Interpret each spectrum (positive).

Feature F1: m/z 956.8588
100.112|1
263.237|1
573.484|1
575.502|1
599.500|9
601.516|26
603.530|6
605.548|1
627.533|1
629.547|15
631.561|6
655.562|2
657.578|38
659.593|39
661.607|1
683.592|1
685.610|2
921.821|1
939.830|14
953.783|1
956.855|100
Formula only (level 4): ion C61H114NO6+; adduct uncertain. Elutes at 658 s.
Fragment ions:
  956.855 = C61H114NO6+ (precursor)
  685.610 = C45H81O4+
  657.578 = C43H77O4+
  655.562 = C43H75O4+
  629.547 = C41H73O4+
  601.516 = C39H69O4+
  599.500 = C39H67O4+

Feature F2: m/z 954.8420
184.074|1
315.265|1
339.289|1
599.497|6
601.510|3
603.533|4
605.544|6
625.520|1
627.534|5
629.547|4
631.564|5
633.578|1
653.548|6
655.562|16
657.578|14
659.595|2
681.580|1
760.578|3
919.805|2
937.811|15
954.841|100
Precursor ion composition C61H112NO6+; no structure assigned. Elutes at 649 s.
Fragment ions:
  954.841 = C61H112NO6+ (precursor)
  681.580 = C45H77O4+
  659.595 = C43H79O4+
  657.578 = C43H77O4+
  655.562 = C43H75O4+
  653.548 = C43H73O4+
  633.578 = C41H77O4+
  631.564 = C41H75O4+
  629.547 = C41H73O4+
  627.534 = C41H71O4+
  625.520 = C41H69O4+
  603.533 = C39H71O4+
  601.510 = C38H67NO4+•
  339.289 = C21H39O3+

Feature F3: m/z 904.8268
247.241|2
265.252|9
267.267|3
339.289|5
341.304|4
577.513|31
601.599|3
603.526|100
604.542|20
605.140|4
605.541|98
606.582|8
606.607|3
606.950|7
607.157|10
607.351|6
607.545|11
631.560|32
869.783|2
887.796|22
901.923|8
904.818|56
Precursor ion composition C57H110NO6+; no structure assigned. Elutes at 651 s.
Fragment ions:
  606.582 = C39H76NO3+
  605.541 = C38H71NO4+•
  604.542 = C39H72O4+•
  603.526 = C38H69NO4+•
  339.289 = C21H39O3+
  265.252 = C18H33O+

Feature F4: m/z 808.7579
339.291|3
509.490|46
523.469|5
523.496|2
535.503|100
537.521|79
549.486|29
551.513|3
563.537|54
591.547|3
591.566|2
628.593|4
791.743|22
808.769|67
No annotation. Elutes at 647 s.

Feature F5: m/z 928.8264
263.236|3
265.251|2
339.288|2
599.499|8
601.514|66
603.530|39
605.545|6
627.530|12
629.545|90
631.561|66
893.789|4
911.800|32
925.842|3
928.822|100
The ion is best explained as C59H110NO6+. Elutes at 645 s.

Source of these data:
Organism or sample type: Mus musculus
Sample: time: 36 weeks of age; treatment: high-fat diet (54% kcal lard); strain: BKS (C57BLKS/J); material: sciatic nerve; method: QTOF positive mode; genotype: db/+ heterozygote
Title: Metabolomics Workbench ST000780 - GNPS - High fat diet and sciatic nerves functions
